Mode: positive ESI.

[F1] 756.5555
756.552 100 C42H79NO8P+ (precursor), 754.133 4, 184.961 2, 184.074 40 C5H15NO4P+, 125.000 2 C2H6O4P+
phosphatidylcholine; PC 34:3; C42H78NO8P; [M+H]+. tR 5.8 min.

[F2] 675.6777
675.676 37 C44H87N2O2+ (precursor), 338.342 100 C22H44NO+, 321.316 13 C22H41O+, 303.305 6 C22H39+
The ion is C44H87N2O2+. Likely class: Fatty Acyls. (p = 0.98). tR 4.5 min.

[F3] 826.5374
826.538 100 C46H78NNaO8P+ (precursor), 812.598 2, 808.584 7, 767.463 12 C43H69NaO8P+ (loss of C3H9N), 754.538 4, 643.470 11, 621.489 1, 184.073 3
Likely formula C46H78NO8P ([M+Na]+, ion C46H78NNaO8P+). Likely class: Glycerophospholipids. (p = 0.97). tR 5.7 min.

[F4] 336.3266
336.326 100 C22H42NO+ (precursor), 319.299 64 C22H39O+ (loss of NH3), 301.288 16 C22H37+ (loss of H2O + NH3), 161.130 6, 149.133 5 C11H17+, 135.116 9 C10H15+, 123.117 5 C9H15+, 121.101 8 C9H13+, 109.101 7 C8H13+, 95.087 7 C7H11+
83.087 5 C6H11+, 81.071 5 C6H9+, 69.072 7, 67.055 7 C5H7+
The ion is C22H42NO+. (p = 0.94). tR 3.8 min.

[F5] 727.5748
727.574 100 C41H80N2O6P+ (precursor), 721.584 51, 711.540 27 C40H76N2O6P+ (loss of CH4), 676.236 2, 668.439 2, 652.465 10, 616.177 6, 528.473 5, 184.073 62 C5H15NO4P+
Lipid: SM 36:3;O2 (C41H79N2O6P, [M+H]+). tR 5.6 min.

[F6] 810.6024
810.594 100 C46H85NO8P+ (precursor), 808.005 11, 526.328 1, 524.370 3 C26H55NO7P+, 185.167 2, 185.064 3, 184.959 3, 184.859 3, 184.073 35 C5H15NO4P+, 125.000 3 C2H6O4P+
86.098 1
Fragments are those of a phosphatidylcholine. Mass fits PC 38:4, C46H84NO8P, as [M+H]+. tR 6.9 min.

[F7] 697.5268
697.524 100 C37H75N2NaO6P+ (precursor), 656.167 1, 638.450 29 C34H66NNaO6P+ (loss of C3H9N), 514.458 20, 413.265 6
Lipid SM 32:1;O2 (C37H75N2O6P, [M+Na]+); chains and positions are not fixed. (p = 0.95). tR 5.2 min.

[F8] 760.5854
760.579 100 C42H83NO8P+ (precursor), 758.151 12, 577.517 2, 504.344 2 C26H51NO6P+, 496.339 4 C24H51NO7P+, 478.328 1, 185.167 3, 185.064 4, 184.959 3, 184.858 5
184.073 43 C5H15NO4P+, 125.000 5 C2H6O4P+, 86.098 2 C5H12N+
Lipid: PC 34:1 (C42H82NO8P, [M+H]+). tR 6.7 min.

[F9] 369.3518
369.353 100 C27H45+ (precursor), 273.258 5 C20H33+ (loss of C7H12), 257.231 5, 243.208 5, 233.225 4 C17H29+, 215.177 4, 203.180 6 C15H23+, 201.163 4 C15H21+, 175.151 5, 161.133 20 C12H17+
147.118 14 C11H15+, 135.116 9 C10H15+, 133.101 9 C10H13+, 95.086 6 C7H11+
The ion is C27H45+. Likely class: Steroids and steroid derivatives. (p = 1.00). tR 6.1 min.

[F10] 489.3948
489.394 100 C31H53O4+ (precursor), 429.372 79 C29H49O2+ (loss of C2H4O2), 411.363 3, 401.379 4 C28H49O+ (loss of C3H4O3), 383.366 3, 373.309 4 C25H41O2+, 359.294 3, 233.152 4 C15H21O2+, 191.143 6 C13H19O+, 177.091 22 C11H13O2+
165.091 6 C10H13O2+, 149.095 7 C10H13O+, 137.096 5 C9H13O+, 131.085 7 C10H11+
The ion is C31H53O4+. (p = 0.98). tR 5.8 min.

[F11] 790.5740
790.571 100 C46H81NO7P+ (precursor), 764.534 26, 752.577 1, 751.575 1, 732.555 23, 731.464 3, 706.538 1, 649.518 4, 623.505 22, 607.472 3
404.391 12 C27H50NO+, 369.352 33 C27H45+, 337.276 2 C21H37O3+, 184.073 18 C5H15NO4P+
ether phosphatidylcholine; PC O-38:7; C46H80NO7P; [M+H]+. tR 6.1 min.

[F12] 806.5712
806.564 100 C46H81NO8P+ (precursor), 803.988 11, 623.502 1, 550.329 1 C30H49NO6P+, 496.340 3, 478.329 1, 185.167 2, 185.064 3, 184.959 3, 184.859 3
184.073 34 C5H15NO4P+, 125.000 3 C2H6O4P+, 86.098 1 C5H12N+
phosphatidylcholine; PC 38:6; C46H80NO8P; [M+H]+. Sum composition; the individual chains are not resolved. tR 6.2 min.

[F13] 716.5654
716.566 35 C40H78NO9+ (precursor), 698.557 100 C40H76NO8+ (loss of H2O), 554.516 5 C34H68NO4+, 536.504 44 C34H66NO3+, 520.507 4 C34H66NO2+, 518.494 37 C34H64NO2+, 506.493 6 C33H64NO2+, 264.270 33 C18H34N+, 252.269 3
Likely formula C40H77NO9 ([M+H]+, ion C40H78NO9+). Likely class: Sphingolipids. (p = 0.98). tR 6.0 min.

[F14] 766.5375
625.519 100 C41H69O4+, 339.291 8 C21H39O3+, 184.074 12 C5H15NO4P+
The ion is C43H77NO8P+. Likely class: Glycerophospholipids. (p = 1.00). tR 6.5 min.

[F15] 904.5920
904.592 21 C47H87NO13P+ (precursor), 887.567 23 C47H84O13P+ (loss of NH3), 627.535 100 C41H71O4+, 341.306 7 C21H41O3+
[M+NH4]+ of PI 38:4, C47H83O13P (rule-based lipid annotation). tR 5.9 min.

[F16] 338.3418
338.342 100 C22H44NO+ (precursor), 321.316 29 C22H41O+ (loss of NH3), 303.306 17 C22H39+ (loss of H2O + NH3), 149.132 5 C11H17+, 135.117 6 C10H15+, 121.102 4 C9H13+, 111.118 3 C8H15+, 97.102 6 C7H13+, 95.087 4 C7H11+, 83.087 6 C6H11+
81.071 3 C6H9+, 69.072 6, 57.072 5, 55.057 4
The ion is C22H44NO+. Likely class: Fatty Acyls. (p = 0.97). tR 4.5 min.

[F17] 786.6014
786.596 100 C44H85NO8P+ (precursor), 784.081 7, 522.354 2 C26H53NO7P+, 185.067 2, 184.961 3, 184.073 45 C5H15NO4P+, 125.000 2 C2H6O4P+
Fragments are those of a phosphatidylcholine. Mass fits PC 36:2, C44H84NO8P, as [M+H]+. Only the total of carbons and double bonds is known. tR 6.8 min.

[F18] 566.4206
566.419 100 C29H61NO7P+ (precursor), 548.405 10 C29H59NO6P+ (loss of H2O), 478.423 2, 478.386 33, 478.212 2, 449.352 2, 449.322 1 C27H46O3P+, 436.343 2 C26H46NO4+, 418.364 1, 391.282 1
383.347 2, 184.073 21 C5H15NO4P+, 125.001 2 C2H6O4P+, 104.107 2 C5H14NO+
Lipid: LPC 21:0 (C29H60NO7P, [M+H]+). tR 3.9 min.

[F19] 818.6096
818.607 100 C48H85NO7P+ (precursor), 812.614 32, 524.370 1, 184.073 42 C5H15NO4P+, 125.000 1
ether phosphatidylcholine; PC O-40:7; C48H84NO7P; [M+H]+. tR 7.1 min.

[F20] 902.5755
902.576 18 C47H85NO13P+ (precursor), 885.549 15 C47H82O13P+ (loss of NH3), 882.593 5, 625.521 100, 339.290 5 C21H39O3+
Lipid: PI 38:5 (C47H81O13P, [M+NH4]+). tR 5.3 min.

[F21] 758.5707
758.567 100 C42H81NO8P+ (precursor), 756.147 11, 575.504 2, 502.329 2 C26H49NO6P+, 496.341 4 C24H51NO7P+, 185.168 3, 185.064 4, 184.959 3, 184.859 4, 184.074 40 C5H15NO4P+
125.000 4 C2H6O4P+, 86.098 2 C5H12N+
phosphatidylcholine; PC 34:2; C42H80NO8P; [M+H]+. Sum composition; the individual chains are not resolved. tR 6.3 min.

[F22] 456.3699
456.368 41 C26H50NO5+ (precursor), 439.342 100 C26H47O5+ (loss of NH3), 421.330 7 C26H45O4+ (loss of H2O + NH3), 415.271 5, 395.350 7 C25H47O3+ (loss of CH3NO2), 379.321 7 C24H43O3+ (loss of C2H7NO2), 361.311 15 C24H41O2+ (loss of C2H9NO3), 351.326 50 C23H43O2+, 343.301 5 C24H39O+, 335.331 7 C23H43O+
333.314 43 C23H41O+, 317.318 7 C23H41+, 315.304 19 C23H39+, 127.076 6 C7H11O2+
The ion is C26H50NO5+. Likely class: Fatty Acyls. (p = 0.99). tR 4.0 min.

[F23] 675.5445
675.543 100 C37H76N2O6P+ (precursor), 616.177 95, 557.162 17, 498.151 3, 352.358 17 C23H46NO+, 184.074 59 C5H15NO4P+
Fragments are those of a sphingomyelin. Mass fits SM 32:1;O2, C37H75N2O6P, as [M+H]+. tR 5.3 min.

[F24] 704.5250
704.521 100 C38H75NO8P+ (precursor), 702.266 2, 542.505 2, 534.455 4 C33H60NO4+, 492.441 11 C31H58NO3+, 492.398 9, 475.297 1, 453.401 2, 447.344 3, 429.372 13
185.076 2, 184.073 39 C5H15NO4P+, 165.091 2 C10H13O2+, 124.999 2
Fragments are those of a phosphatidylcholine. Mass fits PC 30:1, C38H74NO8P, as [M+H]+. Sum composition; the individual chains are not resolved. tR 5.5 min.

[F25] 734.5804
734.574 75 C40H80NO10+ (precursor), 609.380 9, 572.525 100 C34H70NO5+, 554.513 46 C34H68NO4+, 536.505 8 C34H66NO3+, 282.278 8 C18H36NO+, 184.072 7
Likely formula C40H79NO10 ([M+H]+, ion C40H80NO10+). Likely class: Sphingolipids. (p = 1.00). tR 5.7 min.

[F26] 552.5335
552.537 13 C35H70NO3+ (precursor), 534.525 100 C35H68NO2+ (loss of H2O), 516.513 8 C35H66NO+ (loss of 2 H2O), 282.279 9 C18H36NO+, 264.269 69 C18H34N+, 252.268 5 C17H34N+
Head-group and chain ions give ceramide: Cer 18:1;O2/17:0, C35H69NO3, [M+H]+. tR 7.3 min.

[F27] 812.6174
812.612 100 C46H87NO8P+ (precursor), 810.015 8, 524.371 2 C26H55NO7P+, 185.168 2, 185.070 3, 184.960 2, 184.864 1, 184.073 36 C5H15NO4P+, 125.000 3 C2H6O4P+, 86.098 1
[M+H]+ of PC 38:3, C46H86NO8P (rule-based lipid annotation). tR 7.1 min.

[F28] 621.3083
621.310 100 C33H51O7P2+ (precursor), 619.326 1, 565.247 17 C29H43O7P2+ (loss of C4H8), 509.185 24 C25H35O7P2+, 453.121 7 C21H27O7P2+, 433.153 2 C19H31O7P2+, 397.059 1 C17H19O7P2+, 335.175 5, 279.114 4, 271.205 3 C19H27O+
223.051 4, 215.142 1 C15H19O+
Likely formula C33H50O7P2 ([M+H]+, ion C33H51O7P2+). Likely class: Benzene and substituted derivatives. (p = 0.93). tR 4.9 min.
Possible structures for C33H50O7P2 [M+H]+ (probability): CC(C)(C)c1ccc(OP2OCC3(CO2)COP(=O)(Oc2ccc(C(C)(C)C)cc2C(C)(C)C)OC3)c(C(C)(C)C)c1: 0.30; CC(C)(C)c1ccc(OP2(=O)OCC3(CO2)COP(=O)(c2ccc(C(C)(C)C)cc2C(C)(C)C)OC3)c(C(C)(C)C)c1 (in silico): 0.04; something else: 0.66

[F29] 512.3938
512.399 100 C29H54NO6+ (precursor), 495.367 26 C29H51O6+ (loss of NH3), 449.364 21 C28H49O4+ (loss of CH5NO2), 435.347 85 C27H47O4+ (loss of C2H7NO2), 421.367 14 C27H49O3+ (loss of C2H5NO3), 417.338 23 C27H45O3+ (loss of C2H9NO3), 407.353 58 C26H47O3+, 391.358 25 C26H47O2+, 389.341 13 C26H45O2+, 379.357 11 C25H47O2+
375.326 38 C25H43O2+, 373.346 11 C26H45O+, 327.203 11, 125.060 12 C7H9O2+
Likely formula C29H50O6 ([M+NH4]+, ion C29H54NO6+). (p = 0.95). tR 4.9 min.

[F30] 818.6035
818.605 100 C48H85NO7P+ (precursor), 816.582 8, 811.599 5, 810.596 7, 809.587 6, 808.585 11, 792.588 1 C46H83NO7P+ (loss of C2H2), 785.586 1, 784.585 1, 759.494 1
635.502 1, 184.073 20 C5H15NO4P+
[M+H]+ of PC O-40:7, C48H84NO7P (rule-based lipid annotation). tR 6.6 min.

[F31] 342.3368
342.335 36 C21H44NO2+ (precursor), 325.311 100 C21H41O2+ (loss of NH3), 307.298 20 C21H39O+ (loss of H2O + NH3), 289.289 11 C21H37+ (loss of 2 H2O + NH3), 277.008 9, 269.243 8, 241.215 7 C15H29O2+, 227.201 9 C14H27O2+, 213.186 11 C13H25O2+, 199.171 8 C12H23O2+
185.154 9 C11H21O2+, 153.127 7 C10H17O+, 149.133 7 C11H17+, 57.072 8
Ion formula probably C21H44NO2+. (p = 0.80). tR 4.1 min.
Possible structures for C21H40O2 [M+NH4]+ (probability): 10-[(1R,2S)-2-octylcyclopropyl]decanoic acid, CCCCCCCCC1CC1CCCCCCCCCC(=O)O: 0.18; something else: 0.82

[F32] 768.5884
768.590 100 C44H83NO7P+ (precursor), 766.542 3, 766.136 1, 760.586 12, 627.533 5, 625.519 2, 184.074 23 C5H15NO4P+
[M+H]+ of PC O-36:4, C44H82NO7P (rule-based lipid annotation). Sum composition; the individual chains are not resolved. tR 6.8 min.

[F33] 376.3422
376.343 12 C21H46NO4+ (precursor), 359.315 54 C21H43O4+ (loss of NH3), 359.213 3, 342.093 7, 341.305 100 C21H41O3+ (loss of H2O + NH3), 292.983 7, 285.280 5 C18H37O2+ (loss of C3H9NO2), 267.268 20 C18H35O+, 267.251 4, 71.087 3
57.072 4
Likely formula C21H42O4 ([M+NH4]+, ion C21H46NO4+). Likely class: Glycerolipids. (p = 0.98). tR 3.8 min.

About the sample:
Sample origin: Mus musculus
Material: plasma
Time: 10 months
Treatment: maternal Western diet plus BPA
Title: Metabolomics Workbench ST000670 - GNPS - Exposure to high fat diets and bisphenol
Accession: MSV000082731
